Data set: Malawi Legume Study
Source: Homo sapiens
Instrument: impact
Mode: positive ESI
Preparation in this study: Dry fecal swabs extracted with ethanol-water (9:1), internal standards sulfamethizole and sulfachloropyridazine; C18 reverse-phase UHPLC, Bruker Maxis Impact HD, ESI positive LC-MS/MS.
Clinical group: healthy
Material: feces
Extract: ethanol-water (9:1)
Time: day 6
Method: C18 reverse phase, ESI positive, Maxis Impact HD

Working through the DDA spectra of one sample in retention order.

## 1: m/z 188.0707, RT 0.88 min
114.0561 11
115.0538 8 C9H7+
117.0551 5
118.0634 13
119.9500 4
127.0771 4
132.9684 5
143.0746 5
144.0803 22 C10H10N+
145.0822 10
146.0611 52 C9H8NO+
162.0188 6
181.9516 9
188.0717 100 C11H10NO2+ precursor
What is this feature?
Composition C11H10NO2+; not identified further. Confidence 0.98.

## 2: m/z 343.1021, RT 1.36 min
105.0354 5
135.0457 10
163.0387 100 C9H7O3+
163.0762 15 C10H11O2+
164.0772 6
181.0451 6
182.0520 3
235.0164 3
260.9000 3
283.1860 3
301.0506 3
307.0795 9 C15H15O7+
325.0911 11 C15H17O8+
335.6616 4
Which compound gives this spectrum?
Likely formula C15H18O9 ([M+H]+, ion C15H19O9+). Likely class: Cinnamic acids and derivatives. Confidence 0.95.
Possible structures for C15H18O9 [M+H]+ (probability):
- 0.36 Caffeic acid hexoside, O=C(C=Cc1ccc(O)c(O)c1)OC1OC(CO)C(O)C(O)C1O
- 0.08 O=C(C=Cc1ccc(O)c(O)c1)OC1C(O)C(O)OC(CO)C1O
- 0.06 O=C(C=Cc1ccc(O)c(O)c1)OC1C(O)OC(CO)C(O)C1O
- 0.05 O=C(C=Cc1ccc(O)c(O)c1)OC1C(CO)OC(O)C(O)C1O
- 0.45 other

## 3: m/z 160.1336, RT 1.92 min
86.0966 100 C5H12N+
89.9405 17
97.9892 8
98.9737 7
113.9654 9
114.0919 33 C6H12NO+
116.0690 9
132.1017 9 C6H14NO2+
135.9482 9
138.0471 7
141.9620 12
142.0811 7
147.0510 7
160.1328 44 C8H18NO2+ precursor
What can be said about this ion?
Composition C8H18NO2+; not identified further. Confidence 0.97.

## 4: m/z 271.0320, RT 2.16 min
92.0509 6 C6H6N+ from *c1ccc(N)cc1
108.0453 16 C6H6NO+
116.0277 7 C3H6N3S+
156.0112 100 C6H6NO2S+ from *S(=O)(=O)c1ccc(N)cc1
157.0138 9
158.0104 3 C6H8NS2+
271.0327 50 C9H11N4O2S2+ precursor
Best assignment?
C9H10N4O2S2, seen as [M+H]+. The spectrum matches sulfamethizole, Cc1nnc(NS(=O)(=O)c2ccc(N)cc2)s1 (MSI level 2).

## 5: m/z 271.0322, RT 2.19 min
92.0493 13 C6H6N+ from *c1ccc(N)cc1
108.0442 17 C6H6NO+
116.0276 5 C3H6N3S+
156.0116 100 C6H6NO2S+ from *S(=O)(=O)c1ccc(N)cc1
157.0147 9
158.0080 3 C6H8NS2+
271.0321 44 C9H11N4O2S2+ precursor
Annotation?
C9H10N4O2S2, seen as [M+H]+. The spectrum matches sulfamethizole, Cc1nnc(NS(=O)(=O)c2ccc(N)cc2)s1 (MSI level 2). Compound class: Benzenoids > Benzene and substituted derivatives.

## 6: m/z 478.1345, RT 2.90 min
85.0269 3
136.0760 3
162.0531 4
228.1018 8 C14H14NO2+
256.0966 17 C15H14NO3+
257.0991 3
258.1101 3
274.1096 4
284.0916 8 C16H14NO4+
302.1032 100 C16H16NO5+
303.1056 16
319.1336 3
337.1015 4
478.1359 21 C22H24NO11+ precursor
Which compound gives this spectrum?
Composition C22H24NO11+; not identified further. Confidence 0.94.

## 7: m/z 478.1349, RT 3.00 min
85.0281 3
113.0231 6 C5H5O3+
139.0394 4 C7H7O3+
162.0552 9 C9H8NO2+
214.0887 4
228.1055 8
256.0961 30 C15H14NO3+
258.1111 6 C15H16NO3+
284.0925 11 C16H14NO4+
285.0991 5
302.1026 100 C16H16NO5+
303.1074 18
304.1096 4
478.1331 18 C22H24NO11+ precursor
Identity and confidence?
Composition C22H24NO11+; not identified further. Confidence 0.94.

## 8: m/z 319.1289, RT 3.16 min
138.0545 11 C7H8NO2+
166.0530 15
184.0584 9
188.0706 41 C11H10NO2+
200.1077 17 C13H14NO+
214.0882 34 C13H12NO2+
228.1013 18 C14H14NO2+
255.1136 11 C15H15N2O2+
256.0988 65 C15H14NO3+
274.1115 22
284.0919 29 C16H14NO4+
302.1037 100 C16H16NO5+
303.1052 14
319.1284 66 C16H19N2O5+ precursor
Best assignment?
Composition C16H19N2O5+; not identified further. Confidence 0.98.

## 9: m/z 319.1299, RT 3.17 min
138.0543 5 C7H8NO2+
162.0596 5
166.0480 4
188.0695 19 C11H10NO2+
200.1069 5 C13H14NO+
214.0885 15
228.0997 17
256.0955 34 C15H14NO3+
257.0986 9
274.1057 14 C15H16NO4+
284.0912 22 C16H14NO4+
302.1037 100 C16H16NO5+
303.1103 15
319.1300 28 C16H19N2O5+ precursor
Identity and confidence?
Composition C16H19N2O5+; not identified further. Confidence 0.98.

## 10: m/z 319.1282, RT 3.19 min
138.0544 11 C7H8NO2+
160.0780 12
188.0725 42
200.1103 20
214.0854 31 C13H12NO2+
228.1016 13 C14H14NO2+
255.1125 15 C15H15N2O2+
256.0981 55 C15H14NO3+
257.1003 14
274.1062 17 C15H16NO4+
284.0907 40 C16H14NO4+
302.1031 100 C16H16NO5+
303.1097 20
319.1298 57 C16H19N2O5+ precursor
Identity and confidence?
Composition C16H19N2O5+; not identified further. Confidence 0.98.

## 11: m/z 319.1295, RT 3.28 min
162.0532 7
184.0606 9 C8H10NO4+
188.0699 21 C11H10NO2+
200.1060 9 C13H14NO+
214.0873 14 C13H12NO2+
228.0999 15
255.1142 7 C15H15N2O2+
256.0974 66 C15H14NO3+
257.0969 7
274.1086 10 C15H16NO4+
284.0910 37 C16H14NO4+
302.1019 100 C16H16NO5+
303.1057 9
319.1287 50 C16H19N2O5+ precursor
Identity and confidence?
Composition C16H19N2O5+; not identified further. Confidence 0.98.

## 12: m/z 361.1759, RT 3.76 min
227.1182 10 C14H15N2O+
228.1239 9 C11H18NO4+
239.0836 10
243.1158 10
252.1077 12
255.1122 73 C15H15N2O2+
256.1127 12
269.1357 11
297.1243 100 C17H17N2O3+
298.1287 15
315.1328 53 C17H19N2O4+
316.1403 21
343.1666 27 C19H23N2O4+
361.1739 60 C19H25N2O5+ precursor
Best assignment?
Likely formula C19H24N2O5 ([M+H]+, ion C19H25N2O5+). Confidence 0.91.
